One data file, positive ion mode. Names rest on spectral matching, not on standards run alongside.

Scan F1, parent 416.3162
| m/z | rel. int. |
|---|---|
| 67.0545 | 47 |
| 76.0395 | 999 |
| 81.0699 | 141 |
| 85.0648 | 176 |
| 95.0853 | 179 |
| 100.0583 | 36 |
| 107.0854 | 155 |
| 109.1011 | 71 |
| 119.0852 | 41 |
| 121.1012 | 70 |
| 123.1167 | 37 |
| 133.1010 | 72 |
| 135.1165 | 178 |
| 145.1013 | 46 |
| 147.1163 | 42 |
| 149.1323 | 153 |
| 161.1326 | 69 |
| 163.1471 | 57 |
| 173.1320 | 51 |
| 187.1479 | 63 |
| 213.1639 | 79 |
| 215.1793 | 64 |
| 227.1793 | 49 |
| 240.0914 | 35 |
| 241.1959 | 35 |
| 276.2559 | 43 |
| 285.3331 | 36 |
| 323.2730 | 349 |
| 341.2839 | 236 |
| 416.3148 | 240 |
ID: Composition C26H42NO3+; not identified further. Likely class: Steroids and steroid derivatives. Confidence 1.00. Retention 292 s.
Assigned peaks: 67.0545: C5H7+ | 76.0395: C2H6NO2+ | 81.0699: C6H9+ | 85.0648: C5H9O+ | 95.0853: C7H11+ | 107.0854: C8H11+ | 109.1011: C8H13+ | 119.0852: C9H11+ | 121.1012: C9H13+ | 133.1010: C10H13+ | 135.1165: C10H15+ | 145.1013: C11H13+ | 147.1163: C11H15+ | 149.1323: C11H17+ | 161.1326: C12H17+ | 163.1471: C12H19+ | 173.1320: C13H17+ | 187.1479: C14H19+ | 213.1639: C16H21+ | 215.1793: C16H23+ | 227.1793: C17H23+ | 323.2730: C24H35+ (C2H7NO3 lost) | 341.2839: C24H37O+ (C2H5NO2 lost) | 416.3148: C26H42NO3+ precursor

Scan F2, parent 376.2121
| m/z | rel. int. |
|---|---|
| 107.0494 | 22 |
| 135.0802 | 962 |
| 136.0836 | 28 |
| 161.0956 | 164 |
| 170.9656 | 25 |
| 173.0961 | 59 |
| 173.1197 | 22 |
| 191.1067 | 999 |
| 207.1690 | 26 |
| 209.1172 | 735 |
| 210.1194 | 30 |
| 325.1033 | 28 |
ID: Level 2: Bisphenol A (2,3-dihydroxypropyl) glycidyl ether | C21H26O5 | [M+NH4]+ | CC(C)(c1ccc(OCC(O)CO)cc1)c1ccc(OCC2CO2)cc1. Retention 295 s.
Assigned peaks: 135.0802: C9H11O+ | 161.0956: C11H13O+ | 173.0961: C12H13O+ | 191.1067: C12H15O2+ (*C(C)(C)c1ccc(OCC2CO2)cc1) | 209.1172: C12H17O3+ (*C(C)(C)c1ccc(OCC(O)CO)cc1)

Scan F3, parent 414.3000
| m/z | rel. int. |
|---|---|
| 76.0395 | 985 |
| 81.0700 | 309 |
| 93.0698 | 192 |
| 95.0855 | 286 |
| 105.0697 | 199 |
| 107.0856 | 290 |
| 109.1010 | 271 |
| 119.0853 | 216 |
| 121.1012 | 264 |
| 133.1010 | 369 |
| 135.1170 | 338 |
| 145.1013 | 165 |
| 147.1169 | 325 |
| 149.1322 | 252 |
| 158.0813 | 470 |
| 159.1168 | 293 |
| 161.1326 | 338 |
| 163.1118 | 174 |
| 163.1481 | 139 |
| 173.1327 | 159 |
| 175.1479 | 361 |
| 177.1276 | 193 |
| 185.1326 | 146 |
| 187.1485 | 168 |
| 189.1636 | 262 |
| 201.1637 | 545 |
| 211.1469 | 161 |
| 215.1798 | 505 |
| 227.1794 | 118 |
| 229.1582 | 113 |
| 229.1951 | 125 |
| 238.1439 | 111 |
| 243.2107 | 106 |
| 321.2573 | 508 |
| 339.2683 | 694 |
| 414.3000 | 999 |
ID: Level 2: Glycoursodeoxycholic acid | C26H43NO5 | [M+H-2H2O]+ | CC(CCC(=O)NCC(=O)O)C1CCC2C3C(O)CC4CC(O)CCC4(C)C3CCC12C. Retention 300 s.
Assigned peaks: 76.0395: C2H6NO2+ | 81.0700: C6H9+ | 93.0698: C7H9+ | 95.0855: C7H11+ | 105.0697: C8H9+ | 107.0856: C8H11+ | 109.1010: C8H13+ | 119.0853: C9H11+ | 121.1012: C9H13+ | 133.1010: C10H13+ | 135.1170: C10H15+ | 145.1013: C11H13+ | 147.1169: C11H15+ | 149.1322: C11H17+ | 158.0813: C7H12NO3+ (*C(C)CCC(=O)NCC(=O)O) | 159.1168: C12H15+ | 161.1326: C12H17+ | 163.1118: C11H15O+ | 163.1481: C12H19+ | 173.1327: C13H17+ | 175.1479: C13H19+ | 177.1276: C12H17O+ | 185.1326: C14H17+ | 187.1485: C14H19+ | 189.1636: C14H21+ | 201.1637: C15H21+ | 211.1469: C16H19+ | 215.1798: C16H23+ | 227.1794: C17H23+ | 229.1582: C16H21O+ | 229.1951: C17H25+ | 238.1439: C13H20NO3+ | 243.2107: C18H27+ | 321.2573: C24H33+ (C2H7NO3 lost) | 339.2683: C24H35O+ (C2H5NO2 lost) | 414.3000: C26H40NO3+ precursor

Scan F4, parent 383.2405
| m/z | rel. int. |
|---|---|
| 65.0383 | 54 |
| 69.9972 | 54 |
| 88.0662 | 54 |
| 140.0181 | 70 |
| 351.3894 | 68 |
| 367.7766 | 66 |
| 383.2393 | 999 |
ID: Not annotated. Retention 304 s.

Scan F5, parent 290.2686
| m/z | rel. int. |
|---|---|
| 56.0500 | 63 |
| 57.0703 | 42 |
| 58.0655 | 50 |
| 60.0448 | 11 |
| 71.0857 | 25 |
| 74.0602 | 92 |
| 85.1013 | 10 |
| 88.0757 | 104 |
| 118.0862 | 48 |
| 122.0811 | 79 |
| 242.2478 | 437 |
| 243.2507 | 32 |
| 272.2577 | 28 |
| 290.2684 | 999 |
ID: Composition C16H36NO3+; not identified further. Confidence 0.99. Retention 304 s.
Assigned peaks: 56.0500: C3H6N+ | 57.0703: C4H9+ | 58.0655: C3H8N+ | 71.0857: C5H11+ | 74.0602: C3H8NO+ | 88.0757: C4H10NO+ | 118.0862: C5H12NO2+ | 122.0811: C4H12NO3+ | 242.2478: C15H32NO+ (CH4O2 lost) | 272.2577: C16H34NO2+ (H2O lost) | 290.2684: C16H36NO3+ precursor

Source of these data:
Sample origin: Homo sapiens
Acquired on: Q Exactive
Study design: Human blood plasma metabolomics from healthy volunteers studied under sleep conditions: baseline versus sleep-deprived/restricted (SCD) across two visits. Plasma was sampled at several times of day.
Sample metadata: method: C18 positive mode Q Exactive; clinical group: sleep deprivation; extract: methanol-water (4:1); time: Visit1; material: blood plasma; sampling clock time: 5:20
Project: ONR Primary - Human-Plasma
Keywords: GNPS, metabolomics, sleep, humans
